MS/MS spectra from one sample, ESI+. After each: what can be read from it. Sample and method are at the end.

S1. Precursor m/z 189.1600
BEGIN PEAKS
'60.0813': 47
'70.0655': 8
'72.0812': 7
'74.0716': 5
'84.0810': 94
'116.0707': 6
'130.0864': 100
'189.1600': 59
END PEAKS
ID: Ion formula C9H21N2O2+; adduct and structure open. Class: Carboxylic acids and derivatives. tR 0.6 min.
Assigned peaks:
- 60.0813 = C3H10N+
- 70.0655 = C4H8N+
- 72.0812 = C4H10N+
- 84.0810 = C5H10N+
- 116.0707 = C5H10NO2+ loss of C4H11N
- 130.0864 = C6H12NO2+ loss of C3H9N
- 189.1600 = C9H21N2O2+ precursor

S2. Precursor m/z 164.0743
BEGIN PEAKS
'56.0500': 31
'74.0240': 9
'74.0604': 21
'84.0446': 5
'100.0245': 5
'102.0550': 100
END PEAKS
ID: [M]+ of S-methylmethionine (C6H14NO2S); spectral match. OC(=O)C(N)CC[S+](C)C. tR 0.7 min.
Assigned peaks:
- 56.0500 = C3H6N+
- 74.0240 = C2H4NO2+ loss of C4H10S
- 74.0604 = C3H8NO+ loss of C3H6OS
- 84.0446 = C4H6NO+ loss of C2H8OS
- 102.0550 = C4H8NO2+ (*CCC(N)C(=O)O)

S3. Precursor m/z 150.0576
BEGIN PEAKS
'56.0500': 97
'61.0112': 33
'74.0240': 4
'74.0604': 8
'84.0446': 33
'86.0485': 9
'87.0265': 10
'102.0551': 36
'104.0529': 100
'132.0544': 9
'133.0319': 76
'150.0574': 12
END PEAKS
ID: Ion formula C5H12NO2S+; adduct and structure open. Class: Carboxylic acids and derivatives. tR 0.7 min.
Assigned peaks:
- 56.0500 = C3H6N+ loss of C2H6O2S
- 61.0112 = C2H5S+ loss of C3H7NO2
- 74.0240 = C2H4NO2+ loss of C3H8S
- 74.0604 = C3H8NO+ loss of C2H4OS
- 84.0446 = C4H6NO+ loss of CH6OS
- 87.0265 = C4H7S+ loss of CH5NO2
- 102.0551 = C4H8NO2+ loss of CH4S
- 104.0529 = C4H10NS+ loss of CH2O2
- 133.0319 = C5H9O2S+ loss of NH3
- 150.0574 = C5H12NO2S+ precursor

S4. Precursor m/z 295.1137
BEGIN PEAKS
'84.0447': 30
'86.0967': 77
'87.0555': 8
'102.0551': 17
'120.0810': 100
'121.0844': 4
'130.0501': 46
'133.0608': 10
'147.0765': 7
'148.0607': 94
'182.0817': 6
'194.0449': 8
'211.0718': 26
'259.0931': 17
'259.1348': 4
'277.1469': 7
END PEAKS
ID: Ion formula C10H19N2O8+; adduct and structure open. tR 0.7 min.
Assigned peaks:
- 84.0447 = C4H6NO+
- 86.0967 = C5H12N+
- 87.0555 = C3H7N2O+
- 102.0551 = C4H8NO2+
- 120.0810 = C8H10N+
- 130.0501 = C5H8NO3+
- 133.0608 = C4H9N2O3+
- 147.0765 = C5H11N2O3+
- 148.0607 = C5H10NO4+
- 182.0817 = C9H12NO3+
- 194.0449 = C9H8NO4+
- 211.0718 = C9H11N2O4+ loss of CH8O4
- 259.0931 = C10H15N2O6+ loss of 2 H2O

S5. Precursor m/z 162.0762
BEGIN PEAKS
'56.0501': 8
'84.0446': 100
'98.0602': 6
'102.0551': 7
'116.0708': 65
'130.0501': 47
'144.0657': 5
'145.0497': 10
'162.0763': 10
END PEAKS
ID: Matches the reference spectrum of Glutamic acid gamma methyl ester. Formula C6H11NO4, ion [M+H]+, structure COC(=O)CCC(N)C(=O)O. Regioisomers cannot be ruled out by MS2. tR 0.7 min.
Assigned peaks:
- 56.0501 = C3H6N+
- 84.0446 = C4H6NO+ loss of C2H6O3
- 98.0602 = C5H8NO+ loss of CH2O2 + H2O
- 102.0551 = C4H8NO2+ (*CCC(N)C(=O)O)
- 116.0708 = C5H10NO2+ loss of CH2O2
- 130.0501 = C5H8NO3+ loss of CH4O
- 144.0657 = C6H10NO3+ loss of H2O
- 145.0497 = C6H9O4+ loss of NH3
- 162.0763 = C6H12NO4+ precursor

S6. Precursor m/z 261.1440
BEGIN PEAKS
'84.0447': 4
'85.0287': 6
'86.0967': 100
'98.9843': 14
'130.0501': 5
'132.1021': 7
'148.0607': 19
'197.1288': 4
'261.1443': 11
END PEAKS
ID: Formula C11H20N2O5, ion [M+H]+. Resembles Leu-Glu (CC(C)CC(N)C(=O)NC(CCC(=O)O)C(=O)O) but not peak for peak; possibly an isomer. Alternative with the same formula: Isoleucylglutamate (CCC(C)C(N)C(=O)NC(CCC(=O)O)C(=O)O). tR 0.7 min.
Assigned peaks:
- 84.0447 = C4H6NO+
- 85.0287 = C4H5O2+
- 86.0967 = C5H12N+
- 130.0501 = C5H8NO3+
- 148.0607 = C5H10NO4+
- 261.1443 = C11H21N2O5+ precursor

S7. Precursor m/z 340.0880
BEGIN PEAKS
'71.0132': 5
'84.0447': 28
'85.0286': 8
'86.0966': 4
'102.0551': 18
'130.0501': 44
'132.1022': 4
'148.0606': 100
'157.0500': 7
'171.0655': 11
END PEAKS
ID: The ion is best explained as C11H18NO11+. tR 0.8 min.
Assigned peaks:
- 71.0132 = C3H3O2+
- 84.0447 = C4H6NO+
- 85.0286 = C4H5O2+
- 86.0966 = C5H12N+
- 102.0551 = C4H8NO2+
- 130.0501 = C5H8NO3+
- 132.1022 = C6H14NO2+
- 148.0606 = C5H10NO4+
- 157.0500 = C7H9O4+
- 171.0655 = C8H11O4+

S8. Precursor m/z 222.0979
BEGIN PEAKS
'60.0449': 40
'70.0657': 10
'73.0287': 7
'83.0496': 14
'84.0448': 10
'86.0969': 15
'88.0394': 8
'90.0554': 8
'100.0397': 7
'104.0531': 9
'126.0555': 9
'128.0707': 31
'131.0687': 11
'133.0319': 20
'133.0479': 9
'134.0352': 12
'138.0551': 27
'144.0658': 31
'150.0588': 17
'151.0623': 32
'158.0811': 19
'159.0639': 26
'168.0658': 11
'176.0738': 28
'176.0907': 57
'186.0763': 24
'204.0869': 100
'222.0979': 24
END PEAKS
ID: Ion formula C8H16NO6+; adduct and structure open. tR 0.9 min.
Assigned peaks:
- 60.0449 = C2H6NO+
- 70.0657 = C4H8N+
- 73.0287 = C3H5O2+
- 83.0496 = C5H7O+
- 84.0448 = C4H6NO+
- 86.0969 = C5H12N+
- 88.0394 = C3H6NO2+
- 90.0554 = C3H8NO2+
- 100.0397 = C4H6NO2+
- 126.0555 = C6H8NO2+ loss of C2H8O4
- 128.0707 = C6H10NO2+ loss of C2H6O4
- 138.0551 = C7H8NO2+ loss of CH8O4
- 144.0658 = C6H10NO3+ loss of C2H6O3
- 151.0623 = C8H9NO2+•
- 158.0811 = C7H12NO3+ loss of CH2O2 + H2O
- 168.0658 = C8H10NO3+ loss of 3 H2O
- 186.0763 = C8H12NO4+ loss of 2 H2O
- 204.0869 = C8H14NO5+ loss of H2O
- 222.0979 = C8H16NO6+ precursor

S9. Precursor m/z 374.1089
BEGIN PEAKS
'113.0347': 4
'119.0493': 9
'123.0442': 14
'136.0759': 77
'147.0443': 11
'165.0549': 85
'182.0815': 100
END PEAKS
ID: The ion is best explained as C15H20NO10+. tR 0.9 min.
Assigned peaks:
- 119.0493 = C8H7O+
- 123.0442 = C7H7O2+
- 147.0443 = C9H7O2+
- 165.0549 = C9H9O3+
- 182.0815 = C9H12NO3+

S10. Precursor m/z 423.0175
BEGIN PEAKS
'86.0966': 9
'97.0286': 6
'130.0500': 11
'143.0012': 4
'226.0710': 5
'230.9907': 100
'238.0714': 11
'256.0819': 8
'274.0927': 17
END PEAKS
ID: Ion formula C12H16KO14+; adduct and structure open. This ion alone may not settle the call. tR 0.9 min.
Assigned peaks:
- 97.0286 = C5H5O2+
- 230.9907 = C6H8KO7+

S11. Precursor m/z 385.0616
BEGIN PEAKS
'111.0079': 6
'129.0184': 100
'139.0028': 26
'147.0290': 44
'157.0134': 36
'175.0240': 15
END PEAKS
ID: Ion formula C12H17O14+; adduct and structure open. Class: Carboxylic acids and derivatives. tR 0.9 min.
Assigned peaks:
- 111.0079 = C5H3O3+
- 129.0184 = C5H5O4+
- 147.0290 = C5H7O5+
- 157.0134 = C6H5O5+
- 175.0240 = C6H7O6+

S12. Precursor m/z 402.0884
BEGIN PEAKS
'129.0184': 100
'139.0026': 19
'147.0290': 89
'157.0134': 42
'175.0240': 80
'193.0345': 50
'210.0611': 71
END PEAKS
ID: Ion formula C12H20NO14+; adduct and structure open. Class: Carboxylic acids and derivatives. tR 0.9 min.
Assigned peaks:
- 129.0184 = C5H5O4+
- 147.0290 = C5H7O5+
- 157.0134 = C6H5O5+
- 175.0240 = C6H7O6+
- 193.0345 = C6H9O7+
- 210.0611 = C6H12NO7+

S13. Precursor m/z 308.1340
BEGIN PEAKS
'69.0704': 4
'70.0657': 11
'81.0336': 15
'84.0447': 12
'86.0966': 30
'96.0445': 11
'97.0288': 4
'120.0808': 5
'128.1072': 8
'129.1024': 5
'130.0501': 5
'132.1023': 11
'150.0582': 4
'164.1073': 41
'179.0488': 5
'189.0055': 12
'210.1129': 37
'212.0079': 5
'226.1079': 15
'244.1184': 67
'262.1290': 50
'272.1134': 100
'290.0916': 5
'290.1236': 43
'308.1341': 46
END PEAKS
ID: Ion C12H22NO8+, likely [M+H]+ of C12H21NO8; structure open. tR 1.0 min.
Possible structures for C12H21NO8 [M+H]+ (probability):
- CC(C)CC(NC(=O)C(O)C(O)C(O)C(O)C=O)C(=O)O (in silico) 0.11
- CC(C)CC(NC(=O)C1OC(O)C(O)C(O)C1O)C(=O)O (in silico) 0.05
- something else 0.84
Assigned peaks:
- 69.0704 = C5H9+
- 70.0657 = C4H8N+
- 81.0336 = C5H5O+
- 84.0447 = C4H6NO+
- 86.0966 = C5H12N+
- 96.0445 = C5H6NO+
- 97.0288 = C5H5O2+
- 120.0808 = C8H10N+
- 128.1072 = C7H14NO+
- 130.0501 = C5H8NO3+
- 132.1023 = C6H14NO2+
- 164.1073 = C10H14NO+
- 210.1129 = C11H16NO3+ loss of CH6O5
- 226.1079 = C11H16NO4+ loss of CH6O4
- 244.1184 = C11H18NO5+ loss of CH2O2 + H2O
- 262.1290 = C11H20NO6+ loss of CH2O2
- 272.1134 = C12H18NO6+ loss of 2 H2O
- 290.1236 = C12H20NO7+ loss of H2O
- 308.1341 = C12H22NO8+ precursor

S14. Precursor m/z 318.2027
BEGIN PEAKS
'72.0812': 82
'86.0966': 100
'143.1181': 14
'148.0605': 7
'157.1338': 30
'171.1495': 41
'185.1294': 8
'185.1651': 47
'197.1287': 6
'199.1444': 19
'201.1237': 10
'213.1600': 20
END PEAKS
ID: Ion C14H28N3O5+, likely [M+H]+ of C14H27N3O5; structure open. tR 1.0 min.
Assigned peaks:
- 72.0812 = C4H10N+
- 86.0966 = C5H12N+
- 143.1181 = C7H15N2O+
- 148.0605 = C5H10NO4+
- 157.1338 = C8H17N2O+
- 171.1495 = C9H19N2O+
- 185.1294 = C9H17N2O2+
- 185.1651 = C10H21N2O+
- 197.1287 = C10H17N2O2+
- 199.1444 = C10H19N2O2+
- 201.1237 = C9H17N2O3+
- 213.1600 = C11H21N2O2+

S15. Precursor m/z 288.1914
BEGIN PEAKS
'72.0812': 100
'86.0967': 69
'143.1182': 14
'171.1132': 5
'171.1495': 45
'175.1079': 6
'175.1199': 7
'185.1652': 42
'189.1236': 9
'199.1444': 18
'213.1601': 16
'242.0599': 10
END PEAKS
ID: Ion C13H26N3O4+, likely [M+H]+ of C13H25N3O4; structure open. tR 1.0 min.
Possible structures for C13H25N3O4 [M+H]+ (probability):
- Val-Val-Ala, CC(NC(=O)C(NC(=O)C(N)C(C)C)C(C)C)C(=O)O 0.27
- Val-Ala-Val, CC(NC(=O)C(N)C(C)C)C(=O)NC(C(=O)O)C(C)C 0.07
- something else 0.66
Assigned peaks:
- 72.0812 = C4H10N+
- 86.0967 = C5H12N+
- 143.1182 = C7H15N2O+
- 171.1132 = C8H15N2O2+
- 171.1495 = C9H19N2O+
- 175.1079 = C7H15N2O3+
- 185.1652 = C10H21N2O+
- 189.1236 = C8H17N2O3+ loss of C5H9NO
- 199.1444 = C10H19N2O2+ loss of C3H7NO2
- 213.1601 = C11H21N2O2+ loss of C2H5NO2

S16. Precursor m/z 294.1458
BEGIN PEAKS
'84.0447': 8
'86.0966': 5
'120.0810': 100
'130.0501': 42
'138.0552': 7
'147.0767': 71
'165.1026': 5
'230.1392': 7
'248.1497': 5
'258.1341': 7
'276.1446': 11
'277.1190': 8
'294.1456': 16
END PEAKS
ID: Tentative: Phe-Gln (C14H19N3O4, [M+H]+), NC(=O)CCC(NC(=O)C(N)Cc1ccccc1)C(=O)O, or a close isomer. tR 1.0 min.
Assigned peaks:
- 84.0447 = C4H6NO+
- 86.0966 = C5H12N+
- 120.0810 = C8H10N+
- 130.0501 = C5H8NO3+
- 138.0552 = C7H8NO2+
- 147.0767 = C5H11N2O3+
- 165.1026 = C9H13N2O+
- 277.1190 = C14H17N2O4+ loss of NH3
- 294.1456 = C14H20N3O4+ precursor

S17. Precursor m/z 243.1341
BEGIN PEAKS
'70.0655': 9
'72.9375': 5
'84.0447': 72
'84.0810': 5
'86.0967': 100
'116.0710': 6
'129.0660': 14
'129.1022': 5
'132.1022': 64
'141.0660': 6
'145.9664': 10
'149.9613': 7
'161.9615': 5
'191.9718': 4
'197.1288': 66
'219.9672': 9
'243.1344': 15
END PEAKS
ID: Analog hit: Pyroglutamylvaline | CC(C)C(NC(=O)C1CCC(=O)N1)C(=O)O | [M+H]+ | delta +14.0157 | +CH2. That gives C11H18N2O4 ([M+H]+). Treat the relationship as a lead only. tR 1.0 min.
Assigned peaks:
- 70.0655 = C4H8N+
- 84.0447 = C4H6NO+
- 84.0810 = C5H10N+
- 86.0967 = C5H12N+
- 116.0710 = C5H10NO2+
- 129.0660 = C5H9N2O2+
- 132.1022 = C6H14NO2+
- 197.1288 = C10H17N2O2+ loss of CH2O2
- 243.1344 = C11H19N2O4+ precursor

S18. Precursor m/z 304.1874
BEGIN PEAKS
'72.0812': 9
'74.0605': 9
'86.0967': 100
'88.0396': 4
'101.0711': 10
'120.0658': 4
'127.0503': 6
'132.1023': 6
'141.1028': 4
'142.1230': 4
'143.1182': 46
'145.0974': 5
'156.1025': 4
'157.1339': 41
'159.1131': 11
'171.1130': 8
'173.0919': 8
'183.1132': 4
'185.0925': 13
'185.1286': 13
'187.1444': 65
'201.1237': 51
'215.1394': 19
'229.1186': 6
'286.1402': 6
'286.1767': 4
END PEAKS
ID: Ion C13H26N3O5+, likely [M+H]+ of C13H25N3O5; structure open. tR 1.0 min.
Assigned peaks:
- 72.0812 = C4H10N+
- 74.0605 = C3H8NO+
- 86.0967 = C5H12N+
- 88.0396 = C3H6NO2+
- 101.0711 = C4H9N2O+
- 120.0658 = C4H10NO3+
- 127.0503 = C5H7N2O2+
- 132.1023 = C6H14NO2+
- 141.1028 = C7H13N2O+
- 142.1230 = C8H16NO+
- 143.1182 = C7H15N2O+
- 145.0974 = C6H13N2O2+
- 156.1025 = C8H14NO2+
- 157.1339 = C8H17N2O+
- 159.1131 = C7H15N2O2+
- 171.1130 = C8H15N2O2+
- 173.0919 = C7H13N2O3+
- 183.1132 = C9H15N2O2+
- 185.0925 = C8H13N2O3+
- 185.1286 = C9H17N2O2+
- 187.1444 = C9H19N2O2+
- 201.1237 = C9H17N2O3+
- 215.1394 = C10H19N2O3+ loss of C3H7NO2
- 229.1186 = C10H17N2O4+ loss of C3H9NO
- 286.1767 = C13H24N3O4+ loss of H2O

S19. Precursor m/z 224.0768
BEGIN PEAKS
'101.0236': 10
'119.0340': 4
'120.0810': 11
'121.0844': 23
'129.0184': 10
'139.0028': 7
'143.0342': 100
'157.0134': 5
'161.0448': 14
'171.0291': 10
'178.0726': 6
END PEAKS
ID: Ion C7H14NO7+, likely [M+NH4]+ of C7H10O7; structure open. tR 1.0 min.
Possible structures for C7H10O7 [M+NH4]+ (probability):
- 3-Hydroxy-3-(methoxycarbonyl)pentanedioic acid, COC(=O)C(O)(CC(=O)O)CC(=O)O 0.12
- 2-hydroxy-2-(2-methoxy-2-oxoethyl)butanedioic acid, COC(=O)CC(O)(CC(=O)O)C(=O)O 0.08
- something else 0.80
Assigned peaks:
- 101.0236 = C4H5O3+
- 119.0340 = C4H7O4+
- 129.0184 = C5H5O4+ loss of C2H9NO3
- 143.0342 = C6H7O4+ loss of CH7NO3
- 157.0134 = C6H5O5+ loss of CH9NO2
- 161.0448 = C6H9O5+ loss of CH5NO2
- 171.0291 = C7H7O5+ loss of 2 H2O + NH3

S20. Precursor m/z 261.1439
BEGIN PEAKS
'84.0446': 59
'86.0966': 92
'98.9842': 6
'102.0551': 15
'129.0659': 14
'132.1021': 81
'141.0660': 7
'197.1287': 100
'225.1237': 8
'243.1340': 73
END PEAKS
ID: Ion C11H21N2O5+, likely [M+H]+ of C11H20N2O5; structure open. tR 1.1 min.
Possible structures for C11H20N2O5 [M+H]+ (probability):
- glutamylisoleucine, CCC(C)C(NC(=O)C(N)CCC(=O)O)C(=O)O 0.43
- Glu-Leu, CC(C)CC(NC(=O)C(N)CCC(=O)O)C(=O)O 0.03
- gamma-Glu-Ile, CCC(C)C(NC(=O)CCC(N)C(=O)O)C(=O)O 0.03
- something else 0.51
Assigned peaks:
- 84.0446 = C4H6NO+
- 86.0966 = C5H12N+
- 102.0551 = C4H8NO2+
- 129.0659 = C5H9N2O2+
- 132.1021 = C6H14NO2+
- 141.0660 = C6H9N2O2+
- 197.1287 = C10H17N2O2+ loss of CH2O2 + H2O
- 225.1237 = C11H17N2O3+ loss of 2 H2O
- 243.1340 = C11H19N2O4+ loss of H2O

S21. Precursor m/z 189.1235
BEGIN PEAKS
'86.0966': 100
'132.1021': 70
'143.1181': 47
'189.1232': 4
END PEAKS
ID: Ion C8H17N2O3+, likely [M+H]+ of C8H16N2O3; structure open. tR 1.1 min.
Possible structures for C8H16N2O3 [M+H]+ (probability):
- Gly-Ile, CCC(C)C(NC(=O)CN)C(=O)O 0.15
- Gly-Leu, CC(C)CC(NC(=O)CN)C(=O)O 0.12
- something else 0.73
Assigned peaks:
- 86.0966 = C5H12N+
- 132.1021 = C6H14NO2+ loss of C2H3NO
- 143.1181 = C7H15N2O+ loss of CH2O2
- 189.1232 = C8H17N2O3+ precursor

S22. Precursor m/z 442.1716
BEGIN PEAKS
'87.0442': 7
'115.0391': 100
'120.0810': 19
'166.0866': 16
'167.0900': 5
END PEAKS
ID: Ion C20H28NO10+, likely [M+H]+ of C20H27NO10; structure open. tR 1.1 min.
Possible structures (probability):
- O=C(CCCC(=O)OC1OC(CO)C(O)C(O)C1O)NC(Cc1ccccc1)C(=O)O as [M+H]+ (in silico) 0.09
- C=C(C(=O)OCC1OC(OC(=O)C=Cc2ccccc2)C(O)C(O)C1O)C(O)CO as [M+NH4]+ 0.05
- COC(=O)CCC(=O)NC(Cc1ccccc1)C(=O)OC1OC(CO)C(O)C(O)C1O as [M+H]+ (in silico) 0.03
- something else 0.83
Assigned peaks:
- 87.0442 = C4H7O2+
- 115.0391 = C5H7O3+
- 120.0810 = C8H10N+
- 166.0866 = C9H12NO2+

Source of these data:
MS platform: Q Exactive
Method: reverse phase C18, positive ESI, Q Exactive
Extract: methanol-water 1:1
Material: Tomato
Dataset: Burger ingredients common human diet
Keywords: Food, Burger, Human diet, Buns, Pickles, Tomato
